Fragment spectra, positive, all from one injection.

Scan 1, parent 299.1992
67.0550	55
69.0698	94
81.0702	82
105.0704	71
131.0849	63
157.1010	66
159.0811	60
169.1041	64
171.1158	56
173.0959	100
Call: The ion is C20H27O2+. Estimated probability 0.99. RT 9.2 min.
Peak assignments: 67.0550 C5H7+ | 69.0698 C5H9+ | 81.0702 C6H9+ | 105.0704 C8H9+ | 131.0849 C10H11+ | 157.1010 C12H13+ | 159.0811 C11H11O+ | 173.0959 C12H13O+

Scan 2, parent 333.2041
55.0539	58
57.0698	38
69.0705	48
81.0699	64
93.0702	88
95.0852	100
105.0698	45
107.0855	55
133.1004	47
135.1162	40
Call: Likely formula C20H28O4 ([M+H]+, ion C20H29O4+). Estimated probability 0.92. RT 9.2 min.
Peak assignments: 55.0539 C4H7+ | 57.0698 C4H9+ | 69.0705 C5H9+ | 81.0699 C6H9+ | 93.0702 C7H9+ | 95.0852 C7H11+ | 105.0698 C8H9+ | 107.0855 C8H11+ | 133.1004 C10H13+ | 135.1162 C10H15+

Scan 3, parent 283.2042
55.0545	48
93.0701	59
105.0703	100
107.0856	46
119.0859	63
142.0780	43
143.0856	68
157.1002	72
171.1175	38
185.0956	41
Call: The ion is C20H27O+. Estimated probability 0.91. RT 9.6 min.
Peak assignments: 55.0545 C4H7+ | 93.0701 C7H9+ | 105.0703 C8H9+ | 107.0856 C8H11+ | 119.0859 C9H11+ | 142.0780 C11H10+• | 143.0856 C11H11+ | 171.1175 C13H15+ | 185.0956 C13H13O+ (C7H14 lost)

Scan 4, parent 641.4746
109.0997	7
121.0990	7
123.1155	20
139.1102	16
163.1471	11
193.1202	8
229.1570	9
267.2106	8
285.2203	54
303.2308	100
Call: The ion is C40H65O6+. Estimated probability 0.94. RT 9.9 min.
Peak assignments: 267.2106 C20H27+ | 285.2203 C20H29O+ | 303.2308 C20H31O2+

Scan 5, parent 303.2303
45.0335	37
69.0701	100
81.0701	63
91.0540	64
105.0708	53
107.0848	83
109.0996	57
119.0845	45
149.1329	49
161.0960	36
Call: The ion is C20H31O2+. Estimated probability 1.00. RT 10.2 min.
Peak assignments: 45.0335 C2H5O+ | 69.0701 C5H9+ | 81.0701 C6H9+ | 91.0540 C7H7+ | 105.0708 C8H9+ | 107.0848 C8H11+ | 149.1329 C11H17+ | 161.0960 C11H13O+
Structure candidates for C20H30O2 [M+H]+, most likely first: Norethandrolone, CCC1(O)CCC2C3CCC4=CC(=O)CCC4C3CCC21C: 7% | other: 93%

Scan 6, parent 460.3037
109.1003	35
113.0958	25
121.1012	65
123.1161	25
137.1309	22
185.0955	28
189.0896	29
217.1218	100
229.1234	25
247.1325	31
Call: Likely formula C27H38O5 ([M+NH4]+, ion C27H42NO5+). Estimated probability 0.95. RT 10.4 min.
Peak assignments: 109.1003 C8H13+ | 113.0958 C7H13O+ | 123.1161 C9H15+ | 185.0955 C13H13O+ | 217.1218 C14H17O2+ | 229.1234 C15H17O2+ | 247.1325 C15H19O3+

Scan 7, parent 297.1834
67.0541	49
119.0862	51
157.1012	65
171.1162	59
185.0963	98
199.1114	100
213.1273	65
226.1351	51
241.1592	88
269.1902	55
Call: Best ion formula, uncertain: C20H25O2+. Estimated probability 0.80. RT 10.5 min.
Peak assignments: 67.0541 C5H7+ | 119.0862 C9H11+ | 157.1012 C12H13+ | 171.1162 C13H15+ | 185.0963 C13H13O+ | 199.1114 C14H15O+ (C6H10O lost) | 213.1273 C15H17O+ (C5H8O lost) | 226.1351 C16H18O+• | 241.1592 C17H21O+ (C3H4O lost) | 269.1902 C19H25O+ (CO lost)

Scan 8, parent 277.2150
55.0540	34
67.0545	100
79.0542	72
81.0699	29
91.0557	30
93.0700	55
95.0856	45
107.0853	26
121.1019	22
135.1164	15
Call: The ion is C18H29O2+. Estimated probability 1.00. RT 10.7 min.
Peak assignments: 55.0540 C4H7+ | 67.0545 C5H7+ | 79.0542 C6H7+ | 81.0699 C6H9+ | 93.0700 C7H9+ | 95.0856 C7H11+ | 107.0853 C8H11+ | 135.1164 C10H15+

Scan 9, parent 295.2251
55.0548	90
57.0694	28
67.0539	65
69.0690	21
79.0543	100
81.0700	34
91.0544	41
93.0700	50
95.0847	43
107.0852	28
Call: Likely formula C18H30O3 ([M+H]+, ion C18H31O3+). Estimated probability 0.71. RT 10.8 min.
Peak assignments: 55.0548 C4H7+ | 57.0694 C4H9+ | 67.0539 C5H7+ | 69.0690 C5H9+ | 79.0543 C6H7+ | 81.0700 C6H9+ | 91.0544 C7H7+ | 93.0700 C7H9+ | 95.0847 C7H11+ | 107.0852 C8H11+

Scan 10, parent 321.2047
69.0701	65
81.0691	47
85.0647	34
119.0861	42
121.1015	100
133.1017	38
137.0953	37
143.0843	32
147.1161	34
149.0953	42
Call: The ion is C19H29O4+. Estimated probability 1.00. RT 10.8 min.
Peak assignments: 69.0701 C5H9+ | 81.0691 C6H9+ | 85.0647 C5H9O+ | 119.0861 C9H11+ | 133.1017 C10H13+ | 137.0953 C9H13O+ | 147.1161 C11H15+ | 149.0953 C10H13O+

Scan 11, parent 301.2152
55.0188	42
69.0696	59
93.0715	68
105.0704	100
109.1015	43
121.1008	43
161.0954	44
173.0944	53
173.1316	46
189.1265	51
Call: The ion is C20H29O2+. Estimated probability 0.93. RT 11.0 min.
Peak assignments: 55.0188 C3H3O+ | 69.0696 C5H9+ | 105.0704 C8H9+ | 109.1015 C8H13+ | 161.0954 C11H13O+ | 173.1316 C13H17+ | 189.1265 C13H17O+
Structure candidates for C20H28O2 [M+H]+, most likely first: CC12CCC(=O)C=C1CCC1C2=CCC2(C)C1CCC2(C)O: 7% | 11-cis-3-hydroxyretinal, CC(C=CC=C(C)C=CC1=C(C)CC(O)CC1(C)C)=CC=O: 4% | other: 89%

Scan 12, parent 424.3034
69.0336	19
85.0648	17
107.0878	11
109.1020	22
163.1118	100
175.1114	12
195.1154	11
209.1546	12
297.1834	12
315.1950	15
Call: The ion is C24H42NO5+. Estimated probability 0.95. RT 11.0 min.
Peak assignments: 69.0336 C4H5O+ | 85.0648 C5H9O+ | 109.1020 C8H13+ | 163.1118 C11H15O+ | 175.1114 C12H15O+ | 209.1546 C13H21O2+

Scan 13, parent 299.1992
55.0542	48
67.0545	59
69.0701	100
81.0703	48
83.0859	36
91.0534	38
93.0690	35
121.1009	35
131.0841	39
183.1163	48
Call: The ion is C20H27O2+. Estimated probability 0.99. RT 11.2 min.
Peak assignments: 55.0542 C4H7+ | 67.0545 C5H7+ | 69.0701 C5H9+ | 81.0703 C6H9+ | 83.0859 C6H11+ | 91.0534 C7H7+ | 93.0690 C7H9+ | 183.1163 C14H15+

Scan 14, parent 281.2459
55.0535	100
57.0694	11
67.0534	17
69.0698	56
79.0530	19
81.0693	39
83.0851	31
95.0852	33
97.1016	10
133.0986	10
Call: The ion is C18H33O2+. Likely class: Fatty Acyls. Estimated probability 1.00. RT 11.2 min.
Peak assignments: 55.0535 C4H7+ | 57.0694 C4H9+ | 67.0534 C5H7+ | 69.0698 C5H9+ | 81.0693 C6H9+ | 83.0851 C6H11+ | 95.0852 C7H11+ | 97.1016 C7H13+

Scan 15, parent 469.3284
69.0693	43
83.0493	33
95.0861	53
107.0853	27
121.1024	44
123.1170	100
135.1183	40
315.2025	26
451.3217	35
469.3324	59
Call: The ion is C30H45O4+. Estimated probability 0.97. RT 11.3 min.
Peak assignments: 69.0693 C5H9+ | 83.0493 C5H7O+ | 95.0861 C7H11+ | 107.0853 C8H11+ | 123.1170 C9H15+ | 451.3217 C30H43O3+ (H2O lost) | 469.3324 C30H45O4+ precursor

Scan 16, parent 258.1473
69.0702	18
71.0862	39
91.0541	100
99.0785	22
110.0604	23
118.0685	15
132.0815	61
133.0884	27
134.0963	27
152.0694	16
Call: Best ion formula, uncertain: C16H20NO2+. Estimated probability 0.71. RT 11.3 min.
Peak assignments: 69.0702 C5H9+ | 71.0862 C5H11+ | 91.0541 C7H7+ | 110.0604 C6H8NO+ | 132.0815 C9H10N+ | 134.0963 C9H12N+

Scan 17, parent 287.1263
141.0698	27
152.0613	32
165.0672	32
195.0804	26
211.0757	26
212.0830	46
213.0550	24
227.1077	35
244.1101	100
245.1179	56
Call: The ion is C17H19O4+. Estimated probability 0.99. RT 11.4 min.
Peak assignments: 141.0698 C11H9+ | 152.0613 C12H8+• | 195.0804 C14H11O+ (C3H8O3 lost) | 211.0757 C14H11O2+ (C3H8O2 lost) | 212.0830 C14H12O2+• | 213.0550 C13H9O3+ (C4H10O lost) | 227.1077 C15H15O2+ (C2H4O2 lost) | 244.1101 C15H16O3+• | 245.1179 C15H17O3+ (C2H2O lost)

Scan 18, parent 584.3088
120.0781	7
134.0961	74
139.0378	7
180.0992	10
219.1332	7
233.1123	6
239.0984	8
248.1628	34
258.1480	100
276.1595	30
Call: Likely formula C35H41N3O5 ([M+H]+, ion C35H42N3O5+). Likely class: Peptidomimetics. Estimated probability 0.93. RT 11.4 min.
Peak assignments: 134.0961 C9H12N+ | 219.1332 C9H19N2O4+ | 233.1123 C9H17N2O5+ | 258.1480 C16H20NO2+ | 276.1595 C16H22NO3+
Structure candidates for C35H41N3O5 [M+H]+, most likely first: CC(C)CC1OC(=O)C(Cc2ccccc2)N(C)C(=O)C(Cc2ccccc2)NC(=O)C(Cc2ccccc2)N(C)C1=O (in silico): 14% | other: 86%

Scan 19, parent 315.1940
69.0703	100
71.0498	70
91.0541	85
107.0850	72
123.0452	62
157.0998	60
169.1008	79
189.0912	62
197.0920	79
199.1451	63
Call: The ion is C20H27O3+. Estimated probability 0.98. RT 11.5 min.
Peak assignments: 69.0703 C5H9+ | 71.0498 C4H7O+ | 91.0541 C7H7+ | 107.0850 C8H11+ | 169.1008 C13H13+ | 189.0912 C12H13O2+

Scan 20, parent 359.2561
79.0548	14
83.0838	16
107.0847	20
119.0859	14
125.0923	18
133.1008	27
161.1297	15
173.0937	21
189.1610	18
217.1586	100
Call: The ion is C23H35O3+. Estimated probability 0.91. RT 11.6 min.
Peak assignments: 79.0548 C6H7+ | 107.0847 C8H11+ | 119.0859 C9H11+ | 133.1008 C10H13+ | 217.1586 C15H21O+

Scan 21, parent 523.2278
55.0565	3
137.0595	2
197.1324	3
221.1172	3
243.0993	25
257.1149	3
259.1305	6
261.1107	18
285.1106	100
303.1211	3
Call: Likely formula C28H36O8 ([M+Na]+, ion C28H36NaO8+). Likely class: Depsides and depsidones. Estimated probability 0.99. RT 11.6 min.
Peak assignments: 243.0993 C13H16NaO3+ | 259.1305 C14H20NaO3+ | 261.1107 C13H18NaO4+ | 285.1106 C15H18NaO4+
Structure candidates for C28H36O8 [M+Na]+, most likely first: Confluentic acid, CCCCCC(=O)Cc1cc(OC)cc(O)c1C(=O)Oc1cc(CCCCC)c(C(=O)O)c(OC)c1: 18% | other: 82%

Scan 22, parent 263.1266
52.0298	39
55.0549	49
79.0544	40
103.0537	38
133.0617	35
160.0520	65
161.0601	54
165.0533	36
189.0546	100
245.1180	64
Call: The ion is C15H19O4+. Estimated probability 1.00. RT 11.7 min.
Peak assignments: 55.0549 C4H7+ | 79.0544 C6H7+ | 103.0537 C8H7+ | 160.0520 C10H8O2+• | 161.0601 C10H9O2+ | 189.0546 C11H9O3+ (C4H10O lost) | 245.1180 C15H17O3+ (H2O lost)

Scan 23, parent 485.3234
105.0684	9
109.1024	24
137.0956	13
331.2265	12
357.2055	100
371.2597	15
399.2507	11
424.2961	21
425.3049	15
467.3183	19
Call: The ion is C30H45O5+. Estimated probability 0.98. RT 11.9 min.
Peak assignments: 137.0956 C9H13O+ | 331.2265 C21H31O3+ | 357.2055 C22H29O4+ | 371.2597 C24H35O3+ | 424.2961 C28H40O3+• | 425.3049 C28H41O3+ (C2H4O2 lost)

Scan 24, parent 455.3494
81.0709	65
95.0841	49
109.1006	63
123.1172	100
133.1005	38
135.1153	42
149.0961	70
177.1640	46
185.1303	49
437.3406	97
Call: The ion is C30H47O3+. Likely class: Prenol lipids. Estimated probability 1.00. RT 12.5 min.
Peak assignments: 81.0709 C6H9+ | 109.1006 C8H13+ | 123.1172 C9H15+ | 133.1005 C10H13+ | 149.0961 C10H13O+ | 177.1640 C13H21+ | 437.3406 C30H45O2+ (H2O lost)

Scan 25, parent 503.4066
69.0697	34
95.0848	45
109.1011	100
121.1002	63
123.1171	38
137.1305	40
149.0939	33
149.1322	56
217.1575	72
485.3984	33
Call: The ion is C32H55O4+. Estimated probability 0.98. RT 12.6 min.
Peak assignments: 69.0697 C5H9+ | 95.0848 C7H11+ | 109.1011 C8H13+ | 123.1171 C9H15+ | 149.1322 C11H17+ | 485.3984 C32H53O3+ (H2O lost)

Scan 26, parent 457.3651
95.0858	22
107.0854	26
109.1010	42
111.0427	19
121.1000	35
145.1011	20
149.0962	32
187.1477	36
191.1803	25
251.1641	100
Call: Likely formula C30H48O3 ([M+H]+, ion C30H49O3+). Estimated probability 1.00. RT 12.7 min.
Peak assignments: 95.0858 C7H11+ | 107.0854 C8H11+ | 109.1010 C8H13+ | 145.1011 C11H13+ | 149.0962 C10H13O+ | 187.1477 C14H19+ | 191.1803 C14H23+ | 251.1641 C15H23O3+
Structure candidates for C30H48O3 [M+H]+, most likely first: Beta-Boswellic acid, CC1CCC2(C)CCC3(C)C(=CCC4C5(C)CCC(O)C(C)(C(=O)O)C5CCC43C)C2C1C: 30% | Alpha-Boswellic acid, CC1(C)CCC2(C)CCC3(C)C(=CCC4C5(C)CCC(O)C(C)(C(=O)O)C5CCC43C)C2C1: 6% | CC(C)C1CCC2(C)C(C(=O)C=C3C4C(C)C(C)CCC4(C)CCC32C)C1(C)CCC(=O)O: 6% | other: 58%

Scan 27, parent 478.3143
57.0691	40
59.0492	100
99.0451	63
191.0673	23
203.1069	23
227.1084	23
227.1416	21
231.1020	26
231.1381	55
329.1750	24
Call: The ion is C27H44NO6+. Estimated probability 0.92. RT 12.7 min.
Peak assignments: 57.0691 C4H9+ | 59.0492 C3H7O+ | 99.0451 C5H7O2+ | 203.1069 C13H15O2+ | 231.1020 C14H15O3+ | 231.1381 C15H19O2+

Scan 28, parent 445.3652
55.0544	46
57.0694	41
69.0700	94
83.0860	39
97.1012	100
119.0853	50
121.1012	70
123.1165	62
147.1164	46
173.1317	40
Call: Likely formula C29H48O3 ([M+H]+, ion C29H49O3+). Estimated probability 0.75. RT 12.8 min.
Peak assignments: 55.0544 C4H7+ | 57.0694 C4H9+ | 69.0700 C5H9+ | 83.0860 C6H11+ | 97.1012 C7H13+ | 119.0853 C9H11+ | 123.1165 C9H15+ | 147.1164 C11H15+ | 173.1317 C13H17+

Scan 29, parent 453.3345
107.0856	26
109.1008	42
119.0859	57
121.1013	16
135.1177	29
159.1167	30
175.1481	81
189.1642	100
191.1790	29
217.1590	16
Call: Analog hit: a known compound | CC(=CCCC(C)C1CCC2(C)C3=CCC4C(C)(C)C(=O)CCC4(C)C3CCC12C)C(=O)O | [M+H-H2O]+ | delta +15.9949 | +O. Ion formula C30H45O3+. The scaffold is a hypothesis. RT 12.9 min.
Peak assignments: 107.0856 C8H11+ | 109.1008 C8H13+ | 119.0859 C9H11+ | 135.1177 C10H15+ | 159.1167 C12H15+ | 175.1481 C13H19+ | 189.1642 C14H21+ | 217.1590 C15H21O+

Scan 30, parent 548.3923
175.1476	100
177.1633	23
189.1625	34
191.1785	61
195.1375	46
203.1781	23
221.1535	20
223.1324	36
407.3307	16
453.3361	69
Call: Likely formula C32H50O6 ([M+NH4]+, ion C32H54NO6+). Estimated probability 0.98. RT 12.9 min.
Peak assignments: 175.1476 C13H19+ | 177.1633 C13H21+ | 191.1785 C14H23+ | 195.1375 C12H19O2+ | 221.1535 C14H21O2+ | 223.1324 C13H19O3+ | 407.3307 C29H43O+ | 453.3361 C30H45O3+ (C2H9NO3 lost)

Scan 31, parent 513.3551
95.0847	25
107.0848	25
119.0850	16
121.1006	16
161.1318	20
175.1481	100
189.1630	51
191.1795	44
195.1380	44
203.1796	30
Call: The ion is C32H49O5+. Likely class: Prenol lipids. Estimated probability 1.00. RT 13.0 min.
Peak assignments: 95.0847 C7H11+ | 107.0848 C8H11+ | 119.0850 C9H11+ | 161.1318 C12H17+ | 175.1481 C13H19+ | 189.1630 C14H21+ | 191.1795 C14H23+ | 195.1380 C12H19O2+ | 203.1796 C15H23+
Structure candidates for C32H48O5 [M+H]+, most likely first: CC(=O)OC1CCC2(C)C(CCC3(C)C2CCC2C4=C(C(C)C)C(=O)CC4(C(=O)O)CCC23C)C1(C)C: 9% | CC(=O)OC1CCC2(C)C(CCC3(C)C2CCC2C4C(C)C5(C)OC(=O)C4(CCC23C)CC5=O)C1(C)C: 5% | other: 86%

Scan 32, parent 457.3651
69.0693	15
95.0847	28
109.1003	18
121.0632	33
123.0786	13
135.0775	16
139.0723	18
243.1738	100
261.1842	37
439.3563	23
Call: The ion is C30H49O3+. Estimated probability 0.99. RT 13.1 min.
Peak assignments: 69.0693 C5H9+ | 95.0847 C7H11+ | 109.1003 C8H13+ | 243.1738 C17H23O+ | 261.1842 C17H25O2+ | 439.3563 C30H47O2+ (H2O lost)

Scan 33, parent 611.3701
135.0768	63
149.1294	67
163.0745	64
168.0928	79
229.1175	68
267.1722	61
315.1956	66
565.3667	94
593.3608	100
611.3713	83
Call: The ion is C40H51O5+. This ion alone may not settle the call. Estimated probability 0.91. RT 13.2 min.
Peak assignments: 163.0745 C10H11O2+ | 168.0928 C13H12+• | 315.1956 C20H27O3+ | 565.3667 C39H49O3+ (CH2O2 lost) | 593.3608 C40H49O4+ (H2O lost) | 611.3713 C40H51O5+ precursor

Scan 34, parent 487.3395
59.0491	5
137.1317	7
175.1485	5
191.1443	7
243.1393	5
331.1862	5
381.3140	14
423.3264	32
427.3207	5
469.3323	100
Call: Likely formula C30H46O5 ([M+H]+, ion C30H47O5+). Estimated probability 0.90. RT 13.2 min.
Peak assignments: 59.0491 C3H7O+ | 137.1317 C10H17+ | 175.1485 C13H19+ | 381.3140 C27H41O+ | 423.3264 C29H43O2+ (CH2O2 + H2O lost) | 427.3207 C28H43O3+ (C2H4O2 lost) | 469.3323 C30H45O4+ (H2O lost)

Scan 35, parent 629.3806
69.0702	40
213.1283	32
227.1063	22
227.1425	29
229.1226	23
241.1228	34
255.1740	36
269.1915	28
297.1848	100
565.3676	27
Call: The ion is C40H53O6+. Estimated probability 0.95. RT 13.3 min.
Peak assignments: 69.0702 C5H9+ | 213.1283 C15H17O+ | 227.1063 C15H15O2+ | 227.1425 C16H19O+ | 229.1226 C15H17O2+ | 241.1228 C16H17O2+ | 255.1740 C18H23O+ | 297.1848 C20H25O2+ | 565.3676 C39H49O3+ (CH2O2 + H2O lost)

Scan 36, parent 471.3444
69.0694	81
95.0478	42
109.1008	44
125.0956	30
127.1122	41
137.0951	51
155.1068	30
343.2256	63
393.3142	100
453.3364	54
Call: The ion is C30H47O4+. Estimated probability 0.95. RT 13.3 min.
Peak assignments: 69.0694 C5H9+ | 109.1008 C8H13+ | 125.0956 C8H13O+ | 127.1122 C8H15O+ | 155.1068 C9H15O2+ | 343.2256 C22H31O3+ | 393.3142 C28H41O+ (C2H6O3 lost) | 453.3364 C30H45O3+ (H2O lost)

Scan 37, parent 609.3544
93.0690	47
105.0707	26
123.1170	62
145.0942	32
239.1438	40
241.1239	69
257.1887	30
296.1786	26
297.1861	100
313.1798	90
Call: The ion is C40H49O5+. This ion alone may not settle the call. Estimated probability 0.94. RT 13.4 min.
Peak assignments: 93.0690 C7H9+ | 105.0707 C8H9+ | 123.1170 C9H15+ | 239.1438 C17H19O+ | 296.1786 C20H24O2+• | 297.1861 C20H25O2+ | 313.1798 C20H25O3+

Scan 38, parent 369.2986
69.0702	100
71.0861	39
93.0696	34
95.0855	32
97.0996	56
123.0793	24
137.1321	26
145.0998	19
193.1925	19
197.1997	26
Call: The ion is C22H41O4+. Estimated probability 0.98. RT 13.8 min.
Peak assignments: 69.0702 C5H9+ | 71.0861 C5H11+ | 93.0696 C7H9+ | 95.0855 C7H11+ | 137.1321 C10H17+

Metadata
Sample origin: Sandwithia guyanensis
Instrument: 6520 Quadrupole Time-of-Flight LC/MS
Preparation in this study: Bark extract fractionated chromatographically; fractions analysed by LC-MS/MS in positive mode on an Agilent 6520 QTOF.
Material: bark
Fraction: F5
Project: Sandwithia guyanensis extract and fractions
